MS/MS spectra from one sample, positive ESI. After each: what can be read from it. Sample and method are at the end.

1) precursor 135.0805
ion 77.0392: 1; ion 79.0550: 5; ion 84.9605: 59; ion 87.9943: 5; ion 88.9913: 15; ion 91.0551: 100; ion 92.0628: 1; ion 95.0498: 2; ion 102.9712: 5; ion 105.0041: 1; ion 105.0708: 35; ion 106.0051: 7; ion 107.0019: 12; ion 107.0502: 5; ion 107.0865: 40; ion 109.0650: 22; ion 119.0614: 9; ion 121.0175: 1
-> Ion formula C9H11O+; adduct and structure open. Class: Benzene and substituted derivatives. It comes off at 9.3 min.
Peak formulas, by exact mass: m/z 79.0550 C6H7+ (C3H4O lost) | m/z 91.0551 C7H7+ (C2H4O lost) | m/z 105.0708 C8H9+ (CH2O lost) | m/z 107.0502 C7H7O+ (C2H4 lost) | m/z 107.0865 C8H11+ (CO lost) | m/z 109.0650 C7H9O+ (C2H2 lost)
Ranked candidates for C9H10O [M+H]+: 2,4-Dimethylbenzaldehyde, Cc1ccc(C=O)c(C)c1 0.09 | 3,4-Dimethylbenzaldehyde, Cc1ccc(C=O)cc1C 0.05 | something else 0.86

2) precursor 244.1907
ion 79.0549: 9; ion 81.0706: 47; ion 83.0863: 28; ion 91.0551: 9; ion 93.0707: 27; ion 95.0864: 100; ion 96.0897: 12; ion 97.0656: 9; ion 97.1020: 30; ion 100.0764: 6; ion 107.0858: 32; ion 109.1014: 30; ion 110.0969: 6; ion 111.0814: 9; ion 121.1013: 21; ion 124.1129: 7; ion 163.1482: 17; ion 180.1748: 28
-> C13H26NO3+; most likely C13H25NO3 as [M+H]+. No structure assigned. Class: Fatty Acyls. It comes off at 9.3 min.
Peak formulas, by exact mass: m/z 79.0549 C6H7+ | m/z 81.0706 C6H9+ | m/z 83.0863 C6H11+ | m/z 91.0551 C7H7+ | m/z 93.0707 C7H9+ | m/z 95.0864 C7H11+ | m/z 97.0656 C6H9O+ | m/z 97.1020 C7H13+ | m/z 100.0764 C5H10NO+ | m/z 107.0858 C8H11+ | m/z 109.1014 C8H13+ | m/z 110.0969 C7H12N+ | m/z 111.0814 C7H11O+ | m/z 121.1013 C9H13+ | m/z 124.1129 C8H14N+ | m/z 163.1482 C12H19+ (CH7NO3 lost) | m/z 180.1748 C12H22N+ (CH2O2 + H2O lost)
Ranked candidates for C13H25NO3 [M+H]+: 13-amino-13-oxotridecanoic acid, NC(=O)CCCCCCCCCCCC(=O)O (in silico) 0.13 | something else 0.87

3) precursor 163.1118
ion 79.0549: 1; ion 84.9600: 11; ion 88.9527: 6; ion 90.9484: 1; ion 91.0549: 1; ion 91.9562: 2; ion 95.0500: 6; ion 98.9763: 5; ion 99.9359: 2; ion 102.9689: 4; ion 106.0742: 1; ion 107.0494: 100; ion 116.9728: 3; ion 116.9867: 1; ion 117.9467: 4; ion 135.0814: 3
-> Ion formula C11H15O+; adduct and structure open. It comes off at 9.4 min.
Peak formulas, by exact mass: m/z 95.0500 C6H7O+ (C5H8 lost) | m/z 107.0494 C7H7O+ (C4H8 lost)

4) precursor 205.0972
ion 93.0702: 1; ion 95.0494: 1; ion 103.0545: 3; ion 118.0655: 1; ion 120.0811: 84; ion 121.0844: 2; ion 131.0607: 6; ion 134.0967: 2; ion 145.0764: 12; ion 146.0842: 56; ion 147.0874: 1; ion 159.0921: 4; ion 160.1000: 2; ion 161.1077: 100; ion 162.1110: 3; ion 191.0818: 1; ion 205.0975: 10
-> C11H13N2O2+; most likely C11H12N2O2 as [M+H]+. No structure assigned. It comes off at 9.4 min.
Peak formulas, by exact mass: m/z 120.0811 C8H10N+ (C3H3NO2 lost) | m/z 131.0607 C8H7N2+ (C3H6O2 lost) | m/z 145.0764 C9H9N2+ (C2H4O2 lost) | m/z 146.0842 C9H10N2+• | m/z 159.0921 C10H11N2+ (CH2O2 lost) | m/z 161.1077 C10H13N2+ (CO2 lost) | m/z 205.0975 C11H13N2O2+ (precursor)
Ranked candidates for C11H12N2O2 [M+H]+: methyl 5,6-dimethylbenzimidazole-1-carboxylate, COC(=O)n1cnc2cc(C)c(C)cc21 0.40 | Cc1cc2nc(C)n(C(=O)O)c2cc1C (in silico) 0.04 | something else 0.56

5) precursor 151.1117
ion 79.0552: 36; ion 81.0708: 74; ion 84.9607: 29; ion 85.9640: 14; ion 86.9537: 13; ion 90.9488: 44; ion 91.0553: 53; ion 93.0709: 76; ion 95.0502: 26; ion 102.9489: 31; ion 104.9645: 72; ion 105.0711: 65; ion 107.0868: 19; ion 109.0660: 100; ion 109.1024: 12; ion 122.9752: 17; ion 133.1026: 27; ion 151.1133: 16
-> Ion formula C10H15O+; adduct and structure open. It comes off at 9.4 min.
Peak formulas, by exact mass: m/z 79.0552 C6H7+ (C4H8O lost) | m/z 81.0708 C6H9+ (C4H6O lost) | m/z 91.0553 C7H7+ (C3H8O lost) | m/z 93.0709 C7H9+ (C3H6O lost) | m/z 95.0502 C6H7O+ (C4H8 lost) | m/z 105.0711 C8H9+ (C2H6O lost) | m/z 107.0868 C8H11+ (C2H4O lost) | m/z 109.0660 C7H9O+ (C3H6 lost) | m/z 151.1133 C10H15O+ (precursor)
Ranked candidates for C10H14O [M+H]+: Perillaldehyde, C=C(C)C1CC=C(C=O)CC1 0.22 | 7,7-dimethylbicyclo[4.1.0]hept-2-ene-3-carbaldehyde, CC1(C)C2C=C(C=O)CCC21 0.14 | Pinocarvone, C=C1C(=O)CC2CC1C2(C)C 0.11 | 6-methyl-1,4,5,6,7,7a-hexahydroinden-2-one, CC1CCC2=CC(=O)CC2C1 0.03 | something else 0.50

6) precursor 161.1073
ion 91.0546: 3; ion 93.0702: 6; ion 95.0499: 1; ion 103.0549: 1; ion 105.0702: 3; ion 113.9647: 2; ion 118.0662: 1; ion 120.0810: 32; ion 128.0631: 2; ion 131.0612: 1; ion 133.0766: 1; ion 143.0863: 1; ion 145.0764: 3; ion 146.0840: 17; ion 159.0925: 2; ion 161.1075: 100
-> Ion formula C10H13N2+; adduct and structure open. May be an in-source fragment of scan 4. It comes off at 9.4 min.
Peak formulas, by exact mass: m/z 91.0546 C7H7+ (C3H6N2 lost) | m/z 93.0702 C7H9+ (C3H4N2 lost) | m/z 105.0702 C8H9+ (C2H4N2 lost) | m/z 120.0810 C8H10N+ (C2H3N lost) | m/z 145.0764 C9H9N2+ (CH4 lost) | m/z 146.0840 C9H10N2+• | m/z 161.1075 C10H13N2+ (precursor)

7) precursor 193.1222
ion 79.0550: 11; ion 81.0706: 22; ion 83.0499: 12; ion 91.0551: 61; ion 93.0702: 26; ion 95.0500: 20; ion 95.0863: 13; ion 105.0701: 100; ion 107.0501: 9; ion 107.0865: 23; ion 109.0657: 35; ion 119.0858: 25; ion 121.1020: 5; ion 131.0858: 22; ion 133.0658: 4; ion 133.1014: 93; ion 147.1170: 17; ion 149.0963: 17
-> Ion formula C12H17O2+; adduct and structure open. It comes off at 9.4 min.
Peak formulas, by exact mass: m/z 79.0550 C6H7+ | m/z 81.0706 C6H9+ | m/z 83.0499 C5H7O+ | m/z 91.0551 C7H7+ | m/z 93.0702 C7H9+ | m/z 95.0500 C6H7O+ (C6H10O lost) | m/z 95.0863 C7H11+ (C5H6O2 lost) | m/z 105.0701 C8H9+ (C4H8O2 lost) | m/z 107.0501 C7H7O+ (C5H10O lost) | m/z 107.0865 C8H11+ (C4H6O2 lost) | m/z 109.0657 C7H9O+ (C5H8O lost) | m/z 119.0858 C9H11+ (C3H6O2 lost) | m/z 121.1020 C9H13+ (C3H4O2 lost) | m/z 131.0858 C10H11+ (C2H6O2 lost) | m/z 133.0658 C9H9O+ (C3H8O lost) | m/z 133.1014 C10H13+ (C2H4O2 lost) | m/z 147.1170 C11H15+ (CH2O2 lost) | m/z 149.0963 C10H13O+ (C2H4O lost)

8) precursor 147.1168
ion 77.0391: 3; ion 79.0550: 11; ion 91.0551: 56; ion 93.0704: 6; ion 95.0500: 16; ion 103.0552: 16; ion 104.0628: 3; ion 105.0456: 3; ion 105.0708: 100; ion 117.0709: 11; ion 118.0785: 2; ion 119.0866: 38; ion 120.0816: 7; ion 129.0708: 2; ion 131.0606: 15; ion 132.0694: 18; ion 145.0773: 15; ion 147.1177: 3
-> Ion formula C11H15+; adduct and structure open. It comes off at 9.4 min.
Peak formulas, by exact mass: m/z 79.0550 C6H7+ (C5H8 lost) | m/z 91.0551 C7H7+ (C4H8 lost) | m/z 93.0704 C7H9+ (C4H6 lost) | m/z 103.0552 C8H7+ (C3H8 lost) | m/z 105.0708 C8H9+ (C3H6 lost) | m/z 117.0709 C9H9+ (C2H6 lost) | m/z 119.0866 C9H11+ (C2H4 lost) | m/z 147.1177 C11H15+ (precursor)

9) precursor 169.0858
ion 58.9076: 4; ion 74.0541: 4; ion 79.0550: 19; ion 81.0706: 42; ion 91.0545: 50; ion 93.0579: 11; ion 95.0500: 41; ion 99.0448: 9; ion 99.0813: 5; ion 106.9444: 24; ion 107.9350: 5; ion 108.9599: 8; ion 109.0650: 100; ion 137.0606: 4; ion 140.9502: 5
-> Ion formula C9H13O3+; adduct and structure open. It comes off at 9.5 min.
Peak formulas, by exact mass: m/z 79.0550 C6H7+ (C3H6O3 lost) | m/z 81.0706 C6H9+ (C3H4O3 lost) | m/z 91.0545 C7H7+ (C2H6O3 lost) | m/z 95.0500 C6H7O+ (C3H6O2 lost) | m/z 99.0448 C5H7O2+ (C4H6O lost) | m/z 99.0813 C6H11O+ (C3H2O2 lost) | m/z 109.0650 C7H9O+ (C2H4O2 lost)

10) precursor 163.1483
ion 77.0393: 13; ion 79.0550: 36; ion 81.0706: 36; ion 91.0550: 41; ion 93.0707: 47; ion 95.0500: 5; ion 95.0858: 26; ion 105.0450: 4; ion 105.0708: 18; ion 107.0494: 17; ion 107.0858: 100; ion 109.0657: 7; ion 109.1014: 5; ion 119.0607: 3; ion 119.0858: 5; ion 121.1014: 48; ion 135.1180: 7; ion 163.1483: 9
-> Ion formula C12H19+; adduct and structure open. It comes off at 9.5 min.
Peak formulas, by exact mass: m/z 77.0393 C6H5+ (C6H14 lost) | m/z 79.0550 C6H7+ (C6H12 lost) | m/z 81.0706 C6H9+ (C6H10 lost) | m/z 91.0550 C7H7+ (C5H12 lost) | m/z 93.0707 C7H9+ (C5H10 lost) | m/z 95.0858 C7H11+ (C5H8 lost) | m/z 105.0708 C8H9+ (C4H10 lost) | m/z 107.0858 C8H11+ (C4H8 lost) | m/z 109.1014 C8H13+ (C4H6 lost) | m/z 119.0858 C9H11+ (C3H8 lost) | m/z 121.1014 C9H13+ (C3H6 lost) | m/z 135.1180 C10H15+ (C2H4 lost) | m/z 163.1483 C12H19+ (precursor)

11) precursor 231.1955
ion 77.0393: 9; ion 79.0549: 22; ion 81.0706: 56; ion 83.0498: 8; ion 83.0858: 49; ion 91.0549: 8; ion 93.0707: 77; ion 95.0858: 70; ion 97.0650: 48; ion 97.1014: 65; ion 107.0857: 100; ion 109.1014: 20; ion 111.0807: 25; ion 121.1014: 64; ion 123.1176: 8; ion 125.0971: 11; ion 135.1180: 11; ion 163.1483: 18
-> C13H27O3+; most likely C13H26O3 as [M+H]+. No structure assigned. It comes off at 9.5 min.
Peak formulas, by exact mass: m/z 77.0393 C6H5+ | m/z 79.0549 C6H7+ | m/z 81.0706 C6H9+ | m/z 83.0498 C5H7O+ | m/z 83.0858 C6H11+ | m/z 91.0549 C7H7+ | m/z 93.0707 C7H9+ | m/z 95.0858 C7H11+ | m/z 97.0650 C6H9O+ | m/z 97.1014 C7H13+ | m/z 107.0857 C8H11+ | m/z 109.1014 C8H13+ | m/z 111.0807 C7H11O+ | m/z 121.1014 C9H13+ | m/z 123.1176 C9H15+ | m/z 125.0971 C8H13O+ | m/z 135.1180 C10H15+ (C3H12O3 lost) | m/z 163.1483 C12H19+ (CH8O3 lost)
Ranked candidates for C13H26O3 [M+H]+: methyl 10-hydroxydodecanoate, CCC(O)CCCCCCCCC(=O)OC 0.06 | 12-Methoxydodecanoate, COCCCCCCCCCCCC(=O)O 0.04 | something else 0.90

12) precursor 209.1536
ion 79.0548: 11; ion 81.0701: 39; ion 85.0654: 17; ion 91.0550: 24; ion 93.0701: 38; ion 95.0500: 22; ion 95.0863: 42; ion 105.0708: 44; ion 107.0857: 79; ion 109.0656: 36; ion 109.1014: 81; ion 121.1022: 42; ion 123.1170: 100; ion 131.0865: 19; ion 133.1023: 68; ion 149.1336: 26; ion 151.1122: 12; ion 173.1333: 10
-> Ion formula C13H21O2+; adduct and structure open. It comes off at 9.6 min.
Peak formulas, by exact mass: m/z 79.0548 C6H7+ | m/z 81.0701 C6H9+ | m/z 85.0654 C5H9O+ | m/z 91.0550 C7H7+ | m/z 93.0701 C7H9+ | m/z 95.0500 C6H7O+ | m/z 95.0863 C7H11+ | m/z 105.0708 C8H9+ | m/z 107.0857 C8H11+ | m/z 109.0656 C7H9O+ | m/z 109.1014 C8H13+ | m/z 121.1022 C9H13+ (C4H8O2 lost) | m/z 123.1170 C9H15+ (C4H6O2 lost) | m/z 131.0865 C10H11+ (C3H10O2 lost) | m/z 133.1023 C10H13+ (C3H8O2 lost) | m/z 149.1336 C11H17+ (C2H4O2 lost) | m/z 151.1122 C10H15O+ (C3H6O lost) | m/z 173.1333 C13H17+ (2 H2O lost)

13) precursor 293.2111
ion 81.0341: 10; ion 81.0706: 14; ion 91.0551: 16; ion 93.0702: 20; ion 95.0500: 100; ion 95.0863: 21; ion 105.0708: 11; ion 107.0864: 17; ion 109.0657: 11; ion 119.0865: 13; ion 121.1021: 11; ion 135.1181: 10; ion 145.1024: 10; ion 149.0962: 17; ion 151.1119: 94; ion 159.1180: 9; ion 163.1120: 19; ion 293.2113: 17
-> Ion formula C18H29O3+; adduct and structure open. It comes off at 9.6 min.
Peak formulas, by exact mass: m/z 81.0341 C5H5O+ | m/z 81.0706 C6H9+ | m/z 91.0551 C7H7+ | m/z 93.0702 C7H9+ | m/z 95.0500 C6H7O+ | m/z 95.0863 C7H11+ | m/z 105.0708 C8H9+ | m/z 107.0864 C8H11+ | m/z 109.0657 C7H9O+ | m/z 119.0865 C9H11+ | m/z 121.1021 C9H13+ | m/z 135.1181 C10H15+ | m/z 145.1024 C11H13+ | m/z 149.0962 C10H13O+ | m/z 151.1119 C10H15O+ | m/z 159.1180 C12H15+ | m/z 163.1120 C11H15O+ | m/z 293.2113 C18H29O3+ (precursor)

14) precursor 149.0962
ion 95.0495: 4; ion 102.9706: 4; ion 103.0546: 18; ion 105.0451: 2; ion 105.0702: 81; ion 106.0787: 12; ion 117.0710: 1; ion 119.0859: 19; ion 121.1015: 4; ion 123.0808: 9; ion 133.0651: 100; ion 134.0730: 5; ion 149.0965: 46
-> Ion formula C10H13O+; adduct and structure open. It comes off at 9.7 min.
Peak formulas, by exact mass: m/z 95.0495 C6H7O+ (C4H6 lost) | m/z 103.0546 C8H7+ (C2H6O lost) | m/z 105.0702 C8H9+ (C2H4O lost) | m/z 106.0787 C8H10+• | m/z 119.0859 C9H11+ (CH2O lost) | m/z 121.1015 C9H13+ (CO lost) | m/z 123.0808 C8H11O+ (C2H2 lost) | m/z 133.0651 C9H9O+ (CH4 lost) | m/z 149.0965 C10H13O+ (precursor)

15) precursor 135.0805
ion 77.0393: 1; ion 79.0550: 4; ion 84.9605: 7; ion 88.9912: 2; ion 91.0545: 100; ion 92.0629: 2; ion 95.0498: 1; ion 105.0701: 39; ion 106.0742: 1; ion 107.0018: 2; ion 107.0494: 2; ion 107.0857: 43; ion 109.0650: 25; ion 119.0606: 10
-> Ion formula C9H11O+; adduct and structure open. It comes off at 9.7 min.
Peak formulas, by exact mass: m/z 91.0545 C7H7+ (C2H4O lost) | m/z 105.0701 C8H9+ (CH2O lost) | m/z 107.0857 C8H11+ (CO lost) | m/z 109.0650 C7H9O+ (C2H2 lost)

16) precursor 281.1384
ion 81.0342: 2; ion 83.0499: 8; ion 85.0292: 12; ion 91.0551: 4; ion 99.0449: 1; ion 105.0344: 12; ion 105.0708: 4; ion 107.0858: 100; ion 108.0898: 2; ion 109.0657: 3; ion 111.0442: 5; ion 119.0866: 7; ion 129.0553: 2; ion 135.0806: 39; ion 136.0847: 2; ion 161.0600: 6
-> Ion formula C15H21O5+; adduct and structure open. It comes off at 9.7 min.
Peak formulas, by exact mass: m/z 83.0499 C5H7O+ | m/z 85.0292 C4H5O2+ | m/z 91.0551 C7H7+ | m/z 105.0344 C7H5O+ | m/z 107.0858 C8H11+ | m/z 111.0442 C6H7O2+ | m/z 119.0866 C9H11+ | m/z 135.0806 C9H11O+ | m/z 161.0600 C10H9O2+

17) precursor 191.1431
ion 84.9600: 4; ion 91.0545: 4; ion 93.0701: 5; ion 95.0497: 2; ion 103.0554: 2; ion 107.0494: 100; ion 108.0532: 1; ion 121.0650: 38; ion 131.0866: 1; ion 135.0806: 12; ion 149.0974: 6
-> Ion formula C13H19O+; adduct and structure open. It comes off at 9.7 min.
Peak formulas, by exact mass: m/z 93.0701 C7H9+ (C6H10O lost) | m/z 107.0494 C7H7O+ (C6H12 lost) | m/z 121.0650 C8H9O+ (C5H10 lost) | m/z 135.0806 C9H11O+ (C4H8 lost) | m/z 149.0974 C10H13O+ (C3H6 lost)

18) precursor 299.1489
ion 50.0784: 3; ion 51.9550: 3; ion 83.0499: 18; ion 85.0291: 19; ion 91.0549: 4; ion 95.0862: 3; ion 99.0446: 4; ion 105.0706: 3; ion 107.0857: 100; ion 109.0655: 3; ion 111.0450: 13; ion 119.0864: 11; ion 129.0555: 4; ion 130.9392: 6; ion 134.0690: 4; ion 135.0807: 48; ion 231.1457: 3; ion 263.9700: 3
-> C15H23O6+; most likely C15H22O6 as [M+H]+. No structure assigned. It comes off at 9.8 min.
Peak formulas, by exact mass: m/z 83.0499 C5H7O+ | m/z 85.0291 C4H5O2+ | m/z 107.0857 C8H11+ | m/z 111.0450 C6H7O2+ | m/z 119.0864 C9H11+ | m/z 135.0807 C9H11O+
Ranked candidates for C15H22O6 [M+H]+: Cc1ccc(C2OCC(O)C(C(O)C(O)CO)O2)cc1C 0.08 | Cc1ccc(C2OC(CO)C(O)C(C(O)CO)O2)cc1C 0.08 | Cc1ccc(C2OCC(O)C(C(O)C(O)CO)O2)c(C)c1 0.06 | something else 0.78

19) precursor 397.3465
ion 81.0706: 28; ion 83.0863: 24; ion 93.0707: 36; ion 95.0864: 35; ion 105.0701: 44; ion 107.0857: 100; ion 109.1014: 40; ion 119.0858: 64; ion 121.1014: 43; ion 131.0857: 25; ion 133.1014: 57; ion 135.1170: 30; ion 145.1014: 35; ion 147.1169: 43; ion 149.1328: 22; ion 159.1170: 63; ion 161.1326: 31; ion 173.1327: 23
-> Ion formula C28H45O+; adduct and structure open. Class: Steroids and steroid derivatives. It comes off at 9.8 min.
Peak formulas, by exact mass: m/z 81.0706 C6H9+ | m/z 83.0863 C6H11+ | m/z 93.0707 C7H9+ | m/z 95.0864 C7H11+ | m/z 105.0701 C8H9+ | m/z 107.0857 C8H11+ | m/z 109.1014 C8H13+ | m/z 119.0858 C9H11+ | m/z 121.1014 C9H13+ | m/z 131.0857 C10H11+ | m/z 133.1014 C10H13+ | m/z 135.1170 C10H15+ | m/z 145.1014 C11H13+ | m/z 147.1169 C11H15+ | m/z 149.1328 C11H17+ | m/z 159.1170 C12H15+ | m/z 161.1326 C12H17+ | m/z 173.1327 C13H17+
Ranked candidates for C28H44O [M+H]+: Vitamin D2, C=C1CCC(O)CC1=CC=C1CCCC2(C)C1CCC2C(C)C=CC(C)C(C)C 0.08 | C=C(C)C(C)C=CC(C)C1CCC2C3=CCC4CC(O)CCC4(C)C3CCC21C (in silico) 0.03 | something else 0.89

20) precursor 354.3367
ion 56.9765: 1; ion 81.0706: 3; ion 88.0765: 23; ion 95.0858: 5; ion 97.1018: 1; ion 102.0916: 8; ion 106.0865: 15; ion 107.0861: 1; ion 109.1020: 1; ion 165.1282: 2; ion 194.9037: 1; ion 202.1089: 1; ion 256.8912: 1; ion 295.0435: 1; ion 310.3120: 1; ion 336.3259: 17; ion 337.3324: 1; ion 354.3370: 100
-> Ion formula C22H44NO2+; adduct and structure open. It comes off at 9.8 min.
Peak formulas, by exact mass: m/z 81.0706 C6H9+ | m/z 88.0765 C4H10NO+ | m/z 95.0858 C7H11+ | m/z 102.0916 C5H12NO+ | m/z 106.0865 C4H12NO2+ | m/z 109.1020 C8H13+ | m/z 165.1282 C11H17O+ | m/z 310.3120 C20H40NO+ (C2H4O lost) | m/z 336.3259 C22H42NO+ (H2O lost) | m/z 354.3370 C22H44NO2+ (precursor)
Ranked candidates for C22H43NO2 [M+H]+: CCCCCC=CCC=CCCCCCCCCN(CCO)CCO 0.24 | something else 0.76

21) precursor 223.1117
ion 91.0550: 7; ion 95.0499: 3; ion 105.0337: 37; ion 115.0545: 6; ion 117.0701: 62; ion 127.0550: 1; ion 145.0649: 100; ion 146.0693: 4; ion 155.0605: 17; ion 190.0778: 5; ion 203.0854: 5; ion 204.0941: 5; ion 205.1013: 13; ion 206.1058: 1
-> C16H15O+; most likely C16H14O as [M+H]+. No structure assigned. It comes off at 9.9 min.
Peak formulas, by exact mass: m/z 91.0550 C7H7+ | m/z 105.0337 C7H5O+ | m/z 115.0545 C9H7+ | m/z 117.0701 C9H9+ | m/z 145.0649 C10H9O+ (C6H6 lost) | m/z 205.1013 C16H13+ (H2O lost)
Ranked candidates for C16H14O [M+H]+: Dypnone, CC(=CC(=O)c1ccccc1)c1ccccc1 0.27 | 2-methyl-1,3-diphenylprop-2-en-1-one, CC(=Cc1ccccc1)C(=O)c1ccccc1 0.04 | something else 0.69

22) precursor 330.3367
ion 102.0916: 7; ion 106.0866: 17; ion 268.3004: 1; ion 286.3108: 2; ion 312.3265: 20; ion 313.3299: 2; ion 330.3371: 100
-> Ion formula C20H44NO2+; adduct and structure open. It comes off at 9.9 min.
Peak formulas, by exact mass: m/z 286.3108 C18H40NO+ (C2H4O lost) | m/z 312.3265 C20H42NO+ (H2O lost) | m/z 330.3371 C20H44NO2+ (precursor)

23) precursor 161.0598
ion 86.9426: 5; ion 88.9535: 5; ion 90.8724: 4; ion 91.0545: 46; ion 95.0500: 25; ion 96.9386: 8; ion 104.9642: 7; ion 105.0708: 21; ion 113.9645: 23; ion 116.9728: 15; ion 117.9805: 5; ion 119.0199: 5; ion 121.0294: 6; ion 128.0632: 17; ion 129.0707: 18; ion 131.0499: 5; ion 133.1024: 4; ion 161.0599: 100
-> Ion formula C10H9O2+; adduct and structure open. It comes off at 9.9 min.
Peak formulas, by exact mass: m/z 91.0545 C7H7+ (C3H2O2 lost) | m/z 95.0500 C6H7O+ (C4H2O lost) | m/z 105.0708 C8H9+ (C2O2 lost) | m/z 121.0294 C7H5O2+ (C3H4 lost) | m/z 131.0499 C9H7O+ (CH2O lost) | m/z 161.0599 C10H9O2+ (precursor)

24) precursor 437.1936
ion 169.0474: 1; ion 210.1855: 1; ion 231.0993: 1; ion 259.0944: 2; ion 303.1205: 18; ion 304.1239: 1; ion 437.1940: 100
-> C24H30NaO6+; most likely C24H30O6 as [M+Na]+. No structure assigned. It comes off at 10.0 min.
Peak formulas, by exact mass: m/z 169.0474 C6H10NaO4+ | m/z 259.0944 C13H16NaO4+ | m/z 303.1205 C15H20NaO5+ | m/z 437.1940 C24H30NaO6+ (precursor)
Ranked candidates for C24H30O6 [M+Na]+: Dimethyldibenzylidene sorbitol, Cc1ccc(C2OC3COC(c4ccc(C)c(C)c4)OC3C(C(O)CO)O2)cc1C 0.23 | CCc1ccc(C2OC3COC(c4ccc(CC)cc4)OC3C(C(O)CO)O2)cc1 0.05 | Cc1ccc(C2OC3COC(c4ccc(C)cc4C)OC3C(C(O)CO)O2)c(C)c1 0.05 | Cc1ccc(C2OCC(C3OC(c4ccc(C)c(C)c4)OC3C(O)CO)O2)cc1C 0.04 | something else 0.63

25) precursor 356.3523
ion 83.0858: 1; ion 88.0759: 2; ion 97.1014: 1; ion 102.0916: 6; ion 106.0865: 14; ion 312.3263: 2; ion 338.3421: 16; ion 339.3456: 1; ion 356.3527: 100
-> Ion formula C22H46NO2+; adduct and structure open. It comes off at 10.0 min.
Peak formulas, by exact mass: m/z 83.0858 C6H11+ | m/z 88.0759 C4H10NO+ | m/z 97.1014 C7H13+ | m/z 102.0916 C5H12NO+ | m/z 106.0865 C4H12NO2+ | m/z 312.3263 C20H42NO+ (C2H4O lost) | m/z 338.3421 C22H44NO+ (H2O lost) | m/z 356.3527 C22H46NO2+ (precursor)
Ranked candidates: n-oleyldiethanolamine, CCCCCCCCC=CCCCCCCCCN(CCO)CCO as [M+H]+ 0.49 | 16-cyclohexylhexadecanoic acid, O=C(O)CCCCCCCCCCCCCCCC1CCCCC1 as [M+NH4]+ 0.14 | something else 0.37

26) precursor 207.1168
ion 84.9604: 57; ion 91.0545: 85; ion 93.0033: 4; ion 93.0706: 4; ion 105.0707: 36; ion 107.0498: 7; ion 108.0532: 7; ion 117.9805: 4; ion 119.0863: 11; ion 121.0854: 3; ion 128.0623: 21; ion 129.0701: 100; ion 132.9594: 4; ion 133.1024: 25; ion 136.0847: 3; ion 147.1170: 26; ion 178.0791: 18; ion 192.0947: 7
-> Ion formula C16H15+; adduct and structure open. It comes off at 10.0 min.
Peak formulas, by exact mass: m/z 91.0545 C7H7+ | m/z 105.0707 C8H9+ | m/z 119.0863 C9H11+ (C7H4 lost) | m/z 128.0623 C10H8+• | m/z 129.0701 C10H9+ (C6H6 lost) | m/z 178.0791 C14H10+•

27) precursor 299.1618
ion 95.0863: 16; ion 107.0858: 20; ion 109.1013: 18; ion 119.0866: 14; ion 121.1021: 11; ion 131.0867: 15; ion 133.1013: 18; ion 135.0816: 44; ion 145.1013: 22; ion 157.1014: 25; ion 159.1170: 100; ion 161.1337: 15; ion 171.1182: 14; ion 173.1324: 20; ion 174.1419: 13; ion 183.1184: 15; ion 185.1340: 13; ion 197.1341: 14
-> Ion formula C17H24NaO3+; adduct and structure open. Another ion of the same compound would help confirm this. It comes off at 10.0 min.
Peak formulas, by exact mass: m/z 95.0863 C7H11+ | m/z 107.0858 C8H11+ | m/z 109.1013 C8H13+ | m/z 119.0866 C9H11+ | m/z 121.1021 C9H13+ | m/z 131.0867 C10H11+ | m/z 133.1013 C10H13+ | m/z 135.0816 C9H11O+ | m/z 145.1013 C11H13+ | m/z 157.1014 C12H13+ | m/z 159.1170 C12H15+ | m/z 161.1337 C12H17+ | m/z 171.1182 C13H15+ | m/z 173.1324 C13H17+

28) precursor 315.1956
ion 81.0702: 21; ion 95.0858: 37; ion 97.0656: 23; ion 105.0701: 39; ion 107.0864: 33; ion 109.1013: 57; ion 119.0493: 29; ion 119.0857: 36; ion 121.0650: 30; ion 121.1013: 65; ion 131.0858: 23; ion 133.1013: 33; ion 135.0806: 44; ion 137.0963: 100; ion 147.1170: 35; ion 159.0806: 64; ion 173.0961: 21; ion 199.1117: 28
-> [M+H]+ of C20H26O3. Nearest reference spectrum 4-Oxoretinoic acid, CC(C=CC1=C(C)C(=O)CCC1(C)C)=CC=CC(C)=CC(=O)O; the fit is partial, so an isomer is as likely. It comes off at 10.1 min.
Peak formulas, by exact mass: m/z 81.0702 C6H9+ | m/z 95.0858 C7H11+ | m/z 97.0656 C6H9O+ | m/z 105.0701 C8H9+ | m/z 109.1013 C8H13+ | m/z 119.0493 C8H7O+ | m/z 121.0650 C8H9O+ | m/z 121.1013 C9H13+ | m/z 133.1013 C10H13+ | m/z 135.0806 C9H11O+ | m/z 137.0963 C9H13O+ | m/z 147.1170 C11H15+ | m/z 159.0806 C11H11O+ | m/z 173.0961 C12H13O+ | m/z 199.1117 C14H15O+

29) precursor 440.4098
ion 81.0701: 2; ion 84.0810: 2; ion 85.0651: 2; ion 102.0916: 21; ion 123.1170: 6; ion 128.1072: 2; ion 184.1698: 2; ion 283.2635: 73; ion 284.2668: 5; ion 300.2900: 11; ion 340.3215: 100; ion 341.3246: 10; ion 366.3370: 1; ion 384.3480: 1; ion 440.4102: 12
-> C27H54NO3+; most likely C27H53NO3 as [M+H]+. No structure assigned. Class: Fatty Acyls. It comes off at 10.1 min.
Peak formulas, by exact mass: m/z 102.0916 C5H12NO+ | m/z 123.1170 C9H15+ | m/z 283.2635 C18H35O2+ | m/z 300.2900 C18H38NO2+ | m/z 340.3215 C21H42NO2+ | m/z 440.4102 C27H54NO3+ (precursor)
Ranked candidates for C27H53NO3 [M+H]+: CCCCCCCCCCCCCCCC(=O)OCCN1C(C)(C)CC(O)CC1(C)C (in silico) 0.20 | something else 0.80

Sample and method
Acquired on: Thermo Fusion
This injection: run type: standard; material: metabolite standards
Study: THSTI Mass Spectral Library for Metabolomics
Keywords: metabolomics, standards
